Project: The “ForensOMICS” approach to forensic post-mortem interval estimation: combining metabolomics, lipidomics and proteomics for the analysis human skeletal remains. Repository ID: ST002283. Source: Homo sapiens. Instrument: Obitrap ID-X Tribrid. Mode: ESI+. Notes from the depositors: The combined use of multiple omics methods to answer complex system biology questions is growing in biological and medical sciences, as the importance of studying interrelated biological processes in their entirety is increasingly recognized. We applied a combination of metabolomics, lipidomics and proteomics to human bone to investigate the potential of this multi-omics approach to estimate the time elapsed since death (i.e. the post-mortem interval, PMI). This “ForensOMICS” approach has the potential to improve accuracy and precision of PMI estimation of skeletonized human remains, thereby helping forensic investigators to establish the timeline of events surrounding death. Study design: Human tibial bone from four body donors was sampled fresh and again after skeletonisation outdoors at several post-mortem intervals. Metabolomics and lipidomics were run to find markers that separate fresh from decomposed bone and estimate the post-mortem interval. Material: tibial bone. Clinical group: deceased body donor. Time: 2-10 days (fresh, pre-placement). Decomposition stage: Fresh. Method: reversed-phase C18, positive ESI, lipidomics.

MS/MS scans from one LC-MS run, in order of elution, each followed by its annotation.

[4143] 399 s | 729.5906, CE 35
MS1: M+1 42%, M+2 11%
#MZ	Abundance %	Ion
86.097	11	C5H12N+
125.000	7	C2H6O4P+
184.074	100	C12H10NO+
729.595	4	C41H82N2O6P+ precursor
ID: Ion C41H82N2O6P+, likely [M+H]+ of C41H81N2O6P; structure open.

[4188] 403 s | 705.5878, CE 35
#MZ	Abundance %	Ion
86.097	8	C5H12N+
89.060	5
125.001	7	C2H6O4P+
184.074	100	C12H10NO+
185.078	6
705.595	4	C39H82N2O6P+ precursor
ID: The ion is C39H82N2O6P+. Likely class: Sphingolipids.

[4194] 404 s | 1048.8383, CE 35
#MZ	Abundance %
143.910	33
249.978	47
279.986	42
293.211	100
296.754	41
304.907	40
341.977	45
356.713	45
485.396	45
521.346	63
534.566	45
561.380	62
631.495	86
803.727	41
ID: No annotation.

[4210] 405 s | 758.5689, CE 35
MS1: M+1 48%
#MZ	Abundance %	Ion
86.096	6	C5H12N+
125.000	5	C2H6O4P+
184.073	100	C5H15NO4P+
758.569	19	C42H81NO8P+ precursor
ID: [M+H]+ of PC 34:2, C42H80NO8P.

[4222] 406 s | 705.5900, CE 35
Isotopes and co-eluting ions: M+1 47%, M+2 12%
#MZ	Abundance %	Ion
86.097	10	C5H12N+
125.000	7	C2H6O4P+
184.074	100	C12H10NO+
705.596	4	C39H82N2O6P+ precursor
ID: The ion is C39H82N2O6P+. Likely class: Sphingolipids.

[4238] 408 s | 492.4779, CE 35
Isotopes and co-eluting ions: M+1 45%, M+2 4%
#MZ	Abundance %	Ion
82.065	6	C5H8N+
89.059	6
133.086	5
224.237	10	C15H30N+
236.237	100	C16H30N+
252.268	7	C17H34N+
254.248	12	C16H32NO+
264.268	72	C18H34N+
282.279	7	C18H36NO+
474.467	5	C32H60NO+ (H2O lost)
492.478	21	C32H62NO2+ precursor
ID: The ion is C32H62NO2+. Likely class: Sphingolipids.

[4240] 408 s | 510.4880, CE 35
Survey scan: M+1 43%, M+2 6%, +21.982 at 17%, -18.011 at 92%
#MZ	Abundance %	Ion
82.065	7	C5H8N+
224.237	10	C15H30N+
236.237	100	C16H30N+
252.268	6	C17H34N+
254.248	11	C16H32NO+
264.268	74	C18H34N+
282.279	7	C18H36NO+
462.468	4
474.467	6	C32H60NO+ (2 H2O lost)
492.478	27	C32H62NO2+ (H2O lost)
ID: [M+H]+ of Cer 32:1;O2, C32H63NO3 (rule-based lipid annotation). Only the total of carbons and double bonds is known.

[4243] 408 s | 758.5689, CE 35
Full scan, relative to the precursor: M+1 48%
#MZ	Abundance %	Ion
86.096	6	C5H12N+
125.000	7	C2H6O4P+
184.073	100	C5H15NO4P+
758.569	17	C42H81NO8P+ precursor
ID: Ion C42H81NO8P+, likely [M+H]+ of C42H80NO8P; structure open. Likely class: Glycerophospholipids.

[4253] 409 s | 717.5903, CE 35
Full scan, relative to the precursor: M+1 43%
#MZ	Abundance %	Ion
86.097	7	C5H12N+
89.060	3
125.000	5	C2H6O4P+
133.086	3
184.074	100	C12H10NO+
185.078	18
ID: Ion C40H82N2O6P+, likely [M+H]+ of C40H81N2O6P; structure open.

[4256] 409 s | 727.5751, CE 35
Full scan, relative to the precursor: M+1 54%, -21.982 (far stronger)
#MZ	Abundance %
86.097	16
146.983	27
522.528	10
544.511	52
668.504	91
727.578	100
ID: No confident match or formula.

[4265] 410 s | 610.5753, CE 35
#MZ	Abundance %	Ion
113.103	10
283.263	100	C18H35O2+
299.061	11
311.294	35	C20H39O2+
355.069	11
610.576	61	C38H76NO4+ precursor
ID: The ion is C38H76NO4+.
Chance of each structure for C38H76NO4 [M]+: bis(2-hexadecanoyloxyethyl)-dimethylazanium, CCCCCCCCCCCCCCCC(=O)OCC[N+](C)(C)CCOC(=O)CCCCCCCCCCCCCCC, p=16%; not listed, p=84%

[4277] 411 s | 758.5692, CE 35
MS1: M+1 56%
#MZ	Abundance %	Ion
86.096	6	C5H12N+
125.000	6	C2H6O4P+
184.073	100	C5H15NO4P+
758.569	20	C42H81NO8P+ precursor
ID: Fragments are those of a phosphatidylcholine. Mass fits PC 34:2, C42H80NO8P, as [M+H]+. Only the total of carbons and double bonds is known.

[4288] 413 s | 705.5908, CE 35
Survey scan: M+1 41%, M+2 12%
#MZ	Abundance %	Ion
86.097	8	C5H12N+
125.000	7	C2H6O4P+
184.074	100	C12H10NO+
705.596	6	C39H82N2O6P+ precursor
ID: The ion is C39H82N2O6P+.

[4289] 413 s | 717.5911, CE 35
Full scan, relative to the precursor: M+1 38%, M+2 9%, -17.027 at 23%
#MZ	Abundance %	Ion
86.097	8	C5H12N+
125.000	6	C2H6O4P+
184.074	100	C12H10NO+
717.596	3	C40H82N2O6P+ precursor
ID: SM 35:1;O2, C40H81N2O6P, [M+H]+; sphingomyelin by its class-specific fragments. Only the total of carbons and double bonds is known.

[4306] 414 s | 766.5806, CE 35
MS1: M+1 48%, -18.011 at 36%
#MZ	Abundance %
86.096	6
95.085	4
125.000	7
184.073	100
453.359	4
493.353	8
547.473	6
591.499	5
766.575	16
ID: Unassigned.

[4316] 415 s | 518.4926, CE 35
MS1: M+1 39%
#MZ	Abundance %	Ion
82.065	4
250.253	7	C17H32N+
262.253	100	C18H32N+
280.263	12	C18H34NO+
500.484	3
518.493	15	C34H64NO2+ precursor
ID: The ion is C34H64NO2+.

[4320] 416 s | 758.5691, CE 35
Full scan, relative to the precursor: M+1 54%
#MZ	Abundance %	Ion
86.096	6	C5H12N+
125.000	6	C2H6O4P+
184.073	100	C5H15NO4P+
758.568	21	C42H81NO8P+ precursor
ID: Lipid: PC 34:2 (C42H80NO8P, [M+H]+). Only the total of carbons and double bonds is known.

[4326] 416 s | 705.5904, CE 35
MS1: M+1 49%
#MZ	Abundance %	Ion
86.097	8	C5H12N+
125.000	6	C2H6O4P+
184.074	100	C12H10NO+
705.596	4	C39H82N2O6P+ precursor
ID: The ion is C39H82N2O6P+. Likely class: Sphingolipids.
